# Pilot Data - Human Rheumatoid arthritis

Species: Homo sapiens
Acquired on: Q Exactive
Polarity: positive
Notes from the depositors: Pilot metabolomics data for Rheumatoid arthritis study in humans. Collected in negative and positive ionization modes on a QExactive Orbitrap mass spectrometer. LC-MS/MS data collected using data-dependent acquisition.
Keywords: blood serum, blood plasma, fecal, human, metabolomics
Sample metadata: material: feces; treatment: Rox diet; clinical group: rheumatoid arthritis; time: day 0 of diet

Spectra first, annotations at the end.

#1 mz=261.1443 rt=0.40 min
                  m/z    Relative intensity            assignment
              86.0965                   100 C5H12N+ (loss of C6H9NO5)
              84.0809                    24 C5H10N+ (loss of C6H11NO5)
             148.0605                    17 C5H10NO4+ (loss of C6H11NO)
             129.1022                    11 C6H13N2O+ (loss of C5H8O4)
             130.0862                     9 C6H12NO2+ (loss of C5H9NO3)
             147.1126                     7 C6H15N2O2+ (loss of C5H6O3)
              84.0445                     6 C4H6NO+ (loss of C7H15NO4)
             167.0815                     5
             215.1392                     4 C10H19N2O3+ (loss of CH2O2)
             150.0584                     4
             130.0499                     4 C5H8NO3+ (loss of C6H13NO2)
              69.0703                     4 C5H9+ (loss of C6H12N2O5)
             213.0878                     3
              85.0842                     3
             243.1349                     2 C11H19N2O4+ (loss of H2O)
              72.0810                     2 C4H10N+ (loss of C7H11NO5)
              70.0654                     2 C4H8N+ (loss of C7H13NO5)
             104.0528                     2
             102.0550                     2 C4H8NO2+ (loss of C7H13NO3)
              56.0500                     2
             110.0715                     2
             126.0914                     1
#2 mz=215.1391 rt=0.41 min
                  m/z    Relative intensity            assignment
              70.0654                   100 C4H8N+ (loss of C6H11NO3)
             215.1391                    47           precursor
             116.0706                    21 C5H10NO2+ (loss of C5H9NO)
              72.0811                    18 C4H10N+ (loss of C6H9NO3)
              84.0809                    12 C5H10N+ (loss of C5H9NO3)
              86.0965                    12 C5H12N+ (loss of C5H7NO3)
             126.0914                     7 C7H12NO+ (loss of C3H7NO2)
             169.1335                     7 C9H17N2O+ (loss of CH2O2)
             152.0704                     6
             187.1436                     5 C9H19N2O2+ (loss of CO)
             197.0910                     4
             127.0864                     4
              74.0602                     3 C3H8NO+ (loss of C7H11NO2)
             187.1077                     3
             179.0812                     3
              84.0445                     3 C4H6NO+ (loss of C6H13NO2)
             112.1119                     3
             101.0710                     3
             197.1286                     2
              56.9653                     2
             167.0816                     2
             129.1019                     2 C6H13N2O+ (loss of C4H6O2)
#3 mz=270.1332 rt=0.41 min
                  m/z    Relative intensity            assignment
             270.1344                   100           precursor
             170.0811                    25 C8H12NO3+ (loss of C5H8O2)
             242.1978                    20
             157.1086                    19
              70.0654                    18              C4H8N+
              84.0809                    17 C5H10N+ (loss of C8H10O5)
             152.0705                    16 C8H10NO2+ (loss of C5H10O3)
             110.0714                    13
             101.0598                    13 C5H9O2+ (loss of C8H11NO3)
             112.0872                    10
             183.1492                     7
             253.1526                     7
              55.0547                     7               C4H7+
             252.1235                     6 C13H18NO4+ (loss of H2O)
              86.0965                     6 C5H12N+ (loss of C8H8O5)
              83.0493                     5 C5H7O+ (loss of C8H13NO4)
             225.1714                     5
             206.0814                     5 C11H12NO3+ (loss of C2H8O2)
             252.0859                     5
              96.0443                     4 C5H6NO+ (loss of C8H14O4)
             156.0774                     4
             120.0810                     4 C8H10N+ (loss of C5H10O5)
#4 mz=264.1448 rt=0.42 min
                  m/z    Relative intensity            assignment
             200.1281                   100 C10H18NO3+ (loss of CH2O2 + H2O)
             246.1339                    85 C11H20NO5+ (loss of H2O)
             228.1234                    71 C11H18NO4+ (loss of 2 H2O)
              86.0965                    43 C5H12N+ (loss of C6H10O6)
             218.1389                    30 C10H20NO4+ (loss of CH2O2)
              84.0809                    29 C5H10N+ (loss of C6H12O6)
             182.1182                    25 C10H16NO2+ (loss of CH6O4)
              70.0655                    15 C4H8N+ (loss of C7H14O6)
              88.0395                    13 C3H6NO2+ (loss of C8H16O4)
             131.0578                    12
             129.1021                    12
              84.0446                    11 C4H6NO+ (loss of C7H16O5)
             110.0712                    11
             144.1017                     9 C7H14NO2+ (loss of C4H8O4)
              87.0443                     8 C4H7O2+ (loss of C7H15NO4)
             218.0484                     8
             208.0965                     8
             218.1032                     8 C9H16NO5+ (loss of C2H6O)
             132.1011                     8 C6H14NO2+ (loss of C5H8O4)
             101.0597                     8 C5H9O2+ (loss of C6H13NO4)
             154.0496                     7
             190.0706                     7 C7H12NO5+ (loss of C4H10O)
#5 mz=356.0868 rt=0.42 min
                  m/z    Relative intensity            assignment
             356.0875                   100           precursor
             110.0713                    63             C5H8N3+
              84.0809                    51             C5H10N+
              70.0654                    26              C4H8N+
             129.1022                    17           C6H13N2O+
              86.0966                    13             C5H12N+
             156.0771                    11
              84.0446                    10             C4H6NO+
             116.0708                     9           C5H10NO2+
             136.0758                     9            C8H10NO+
             130.0861                     9           C6H12NO2+
             338.1281                     7
             225.0986                     7         C12H16FNS+•
              72.0810                     6             C4H10N+
             102.0549                     6            C4H8NO2+
             130.0494                     6            C5H8NO3+
             223.1092                     6
             120.0803                     5             C8H10N+
              60.0449                     5             C2H6NO+
             337.8164                     5
             223.1554                     5
             182.0805                     5
#6 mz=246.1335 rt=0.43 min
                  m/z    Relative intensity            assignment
             200.1281                   100 C10H18NO3+ (loss of CH2O2)
             246.1339                    56           precursor
             228.1212                    54
              86.0965                    40 C5H12N+ (loss of C6H8O5)
              84.0809                    34 C5H10N+ (loss of C6H10O5)
             182.1175                    31 C10H16NO2+ (loss of CH2O2 + H2O)
              72.0810                    27 C4H10N+ (loss of C7H10O5)
             131.0578                    25
             147.1127                    22
             129.1022                    21
             132.0768                    19
             186.0880                    16
             130.0863                    14 C6H12NO2+ (loss of C5H8O3)
             218.1389                    13 C10H20NO4+ (loss of CO)
             210.1125                    13 C11H16NO3+ (loss of 2 H2O)
              87.0314                    11
              70.0654                    10 C4H8N+ (loss of C7H12O5)
              84.0446                    10 C4H6NO+ (loss of C7H14O4)
             183.1124                    10
              88.0393                     8 C3H6NO2+ (loss of C8H14O3)
             118.0863                     8 C5H12NO2+ (loss of C6H8O3)
             229.1166                     7
#7 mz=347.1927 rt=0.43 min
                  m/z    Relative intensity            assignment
             129.1022                   100           C6H13N2O+
              84.0808                    75             C5H10N+
              86.0965                    42             C5H12N+
             147.0763                    41          C5H11N2O3+
              72.0811                    41             C4H10N+
             173.1283                    31 C8H17N2O2+ (loss of C6H10N2O4)
             347.1939                    30           precursor
             187.1441                    24 C9H19N2O2+ (loss of C5H8N2O4)
             130.0498                    20            C5H8NO3+
              84.0444                    18             C4H6NO+
             329.1831                    17 C14H25N4O5+ (loss of H2O)
             101.0707                    16            C4H9N2O+
             130.0862                    15           C6H12NO2+
             106.0499                    15            C3H8NO3+
             118.0863                    14           C5H12NO2+
              74.0604                    14             C3H8NO+
             197.1282                    13 C10H17N2O2+ (loss of C4H10N2O4)
             147.1128                    13          C6H15N2O2+
              70.0655                    12              C4H8N+
             201.1233                    12 C9H17N2O3+ (loss of C5H10N2O3)
             196.1446                    10 C10H18N3O+ (loss of C4H9NO5)
             230.1138                     9 C9H16N3O4+ (loss of C5H11NO2)
#8 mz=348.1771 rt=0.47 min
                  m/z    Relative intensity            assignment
             173.1285                   100 C8H17N2O2+ (loss of C6H9NO5)
             187.1440                    70 C9H19N2O2+ (loss of C5H7NO5)
              86.0965                    68             C5H12N+
             201.1234                    28 C9H17N2O3+ (loss of C5H9NO4)
              84.0809                    22             C5H10N+
             215.1389                    21 C10H19N2O3+ (loss of C4H7NO4)
             148.0604                    19           C5H10NO4+
              74.0603                    18             C3H8NO+
              72.0810                    18             C4H10N+
             129.1024                    18           C6H13N2O+
              84.0446                    18             C4H6NO+
             203.1028                    15 C8H15N2O4+ (loss of C6H11NO3)
             102.0551                    14            C4H8NO2+
             101.0712                    13            C4H9N2O+
             118.0862                    11           C5H12NO2+
              70.0654                    11              C4H8N+
             231.0981                    10 C9H15N2O5+ (loss of C5H11NO2)
             106.0498                    10            C3H8NO3+
             130.0499                     9            C5H8NO3+
              87.0553                     8            C3H7N2O+
             229.1183                     8 C10H17N2O4+ (loss of C4H9NO3)
             140.0703                     7           C7H10NO2+
#9 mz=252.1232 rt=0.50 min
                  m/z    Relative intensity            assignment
             252.1220                   100           precursor
             152.0708                    38 C8H10NO2+ (loss of C5H8O2)
              84.0809                    29 C5H10N+ (loss of C8H8O4)
              86.0965                    21 C5H12N+ (loss of C8H6O4)
             101.0597                    19 C5H9O2+ (loss of C8H9NO2)
             129.1023                    17
              55.0544                    13 C4H7+ (loss of C9H11NO4)
             136.0613                    13 C4H10NO4+ (loss of C9H8)
              72.0808                    12 C4H10N+ (loss of C9H8O4)
              84.0443                    11 C4H6NO+ (loss of C9H12O3)
              70.0653                    11 C4H8N+ (loss of C9H10O4)
             110.0708                     9
             134.0598                     9 C8H8NO+ (loss of C5H10O3)
             206.0803                     7 C11H12NO3+ (loss of C2H6O)
              83.0492                     6 C5H7O+ (loss of C8H11NO3)
              60.0447                     6 C2H6NO+ (loss of C11H12O3)
             234.0738                     6
             178.0494                     5 C9H8NO3+ (loss of C4H10O)
              74.0601                     5 C3H8NO+ (loss of C10H10O3)
              69.0699                     5 C5H9+ (loss of C8H9NO4)
             216.1015                     4 C13H14NO2+ (loss of 2 H2O)
             130.0855                     4 C6H12NO2+ (loss of C7H6O2)
#10 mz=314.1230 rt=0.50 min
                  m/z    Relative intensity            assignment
             314.1237                   100           precursor
             226.1074                    29 C11H16NO4+ (loss of C3H4O3)
             126.0549                    28 C6H8NO2+ (loss of C8H12O5)
              84.0809                    20             C5H10N+
             101.0598                    19             C5H9O2+
              70.0654                    13              C4H8N+
              86.0965                    12             C5H12N+
             214.0707                     9 C9H12NO5+ (loss of C5H8O2)
              55.0546                     9               C4H7+
             296.1116                     7
              84.0444                     6             C4H6NO+
             197.1286                     5
              83.0492                     5              C5H7O+
             110.0712                     4
             129.1021                     4
              72.0811                     4             C4H10N+
             168.0659                     4 C8H10NO3+ (loss of C6H10O4)
              90.0553                     4            C3H8NO2+
             130.0863                     3 C6H12NO2+ (loss of C8H8O5)
             102.0550                     3            C4H8NO2+
             116.0707                     3 C5H10NO2+ (loss of C9H10O5)
              74.0602                     3             C3H8NO+
#11 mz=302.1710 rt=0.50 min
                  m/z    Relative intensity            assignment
              70.0655                   100              C4H8N+
             215.1393                    82 C10H19N2O3+ (loss of C3H5NO2)
              86.0965                    57             C5H12N+
             157.0972                    53 C7H13N2O2+ (loss of C6H11NO3)
             185.0921                    38 C8H13N2O3+ (loss of C5H11NO2)
             302.1718                    36           precursor
              72.0811                    35             C4H10N+
              84.0810                    34             C5H10N+
             129.1022                    23 C6H13N2O+ (loss of C7H11NO4)
              60.0448                    18             C2H6NO+
             158.0923                    13 C6H12N3O2+ (loss of C7H12O3)
             116.0704                    12 C5H10NO2+ (loss of C8H14N2O3)
              84.0445                    12             C4H6NO+
             217.0826                    12 C8H13N2O5+ (loss of C5H11N)
             173.1286                    10 C8H17N2O2+ (loss of C5H7NO3)
              74.0603                     9             C3H8NO+
             130.0500                     9 C5H8NO3+ (loss of C8H16N2O2)
             130.0862                     8 C6H12NO2+ (loss of C7H12N2O3)
             118.0862                     6 C5H12NO2+ (loss of C8H12N2O3)
             256.1290                     6 C11H18N3O4+ (loss of C2H6O)
              88.0396                     6            C3H6NO2+
             100.0761                     5            C5H10NO+
#12 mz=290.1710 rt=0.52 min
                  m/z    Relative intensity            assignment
             173.1284                   100 C8H17N2O2+ (loss of C4H7NO3)
              86.0965                    64             C5H12N+
             143.1179                    41 C7H15N2O+ (loss of C5H9NO4)
             187.1442                    22 C9H19N2O2+ (loss of C3H5NO3)
              70.0654                    21              C4H8N+
              84.0809                    20             C5H10N+
             201.1230                    20 C9H17N2O3+ (loss of C3H7NO2)
             110.0713                    17 C5H8N3+ (loss of C7H16O5)
             174.0386                    15
              72.0811                    12             C4H10N+
             129.1023                    11 C6H13N2O+ (loss of C6H11NO4)
              84.0445                    11             C4H6NO+
             171.1129                    10 C8H15N2O2+ (loss of C4H9NO3)
             120.0657                    10 C4H10NO3+ (loss of C8H14N2O2)
              74.0603                     9             C3H8NO+
             200.1024                     9 C8H14N3O3+ (loss of C4H10O2)
              60.0448                     8             C2H6NO+
             146.0927                     8 C5H12N3O2+ (loss of C7H12O3)
             120.0805                     8 C8H10N+ (loss of C4H14N2O5)
             272.1218                     7
              87.0553                     7            C3H7N2O+
             136.0757                     7 C8H10NO+ (loss of C4H14N2O4)

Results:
1 (261.1443): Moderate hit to Leu-Glu, C(CC(=O)O)C(NC(=O)C(N)CC(C)C)C(=O)O; C11H20N2O5 as [M+H]+. The formula is firmer than the structure. Belongs to Organic acids and derivatives / Carboxylic acids and derivatives.
2 (215.1391): Tentative: H-Pro-Val-OH (C10H18N2O3, [M+H]+), CC(C)C(NC(=O)C1CCCN1)C(=O)O, or a close isomer. Possibly an in-source product of 8.
3 (270.1332): Composition C13H20NO5+; not identified further. This ion alone may not settle the call.
4 (264.1448): C11H22NO6+; most likely C11H21NO6 as [M+H]+. No structure assigned. Class: Carboxylic acids and derivatives.
Possible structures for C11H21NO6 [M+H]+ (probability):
  CC(C)CC(NCC(=O)C(O)C(O)CO)C(=O)O (0.42)
  CC(C)CC(NCC1(O)OCC(O)C1O)C(=O)O (in silico) (0.06)
  CCC(C)C(NCC(=O)C(O)C(O)CO)C(=O)O (0.04)
  none of these (0.48)
5 (356.0868): Best formula C15H15F2N3O3S as [M+H]+; not identified further.
6 (246.1335): Composition C11H20NO5+; not identified further. Class: Carboxylic acids and derivatives.
7 (347.1927): C14H27N4O6+; most likely C14H26N4O6 as [M+H]+. No structure assigned. Class: Polypeptides.
8 (348.1771): C14H26N3O7+; most likely C14H25N3O7 as [M+H]+. No structure assigned. Class: Polypeptides.
Possible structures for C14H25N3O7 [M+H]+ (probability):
  Leu-Ser-Glu, CC(C)CC(N)C(=O)NC(CO)C(=O)NC(CCC(=O)O)C(=O)O (0.14)
  none of these (0.86)
9 (252.1232): Composition C13H18NO4+; not identified further.
10 (314.1230): Best ion formula, uncertain: C14H20NO7+.
11 (302.1710): C13H24N3O5+; most likely C13H23N3O5 as [M+H]+. No structure assigned.
Possible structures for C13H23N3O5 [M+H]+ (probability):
  Ser-Pro-Val, CC(C)C(NC(=O)C1CCCN1C(=O)C(N)CO)C(=O)O (0.15)
  Ser-Val-Pro, CC(C)C(NC(=O)C(N)CO)C(=O)N1CCCC1C(=O)O (0.10)
  Pro-Ser-Val, CC(C)C(NC(=O)C(CO)NC(=O)C1CCCN1)C(=O)O (0.07)
  none of these (0.68)
12 (290.1710): C12H24N3O5+; most likely C12H23N3O5 as [M+H]+. No structure assigned.
Possible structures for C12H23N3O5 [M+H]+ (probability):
  Leu-Ser-Ala, CC(C)CC(N)C(=O)NC(CO)C(=O)NC(C)C(=O)O (0.16)
  Ile-Ser-Ala, CCC(C)C(N)C(=O)NC(CO)C(=O)NC(C)C(=O)O (0.05)
  none of these (0.79)
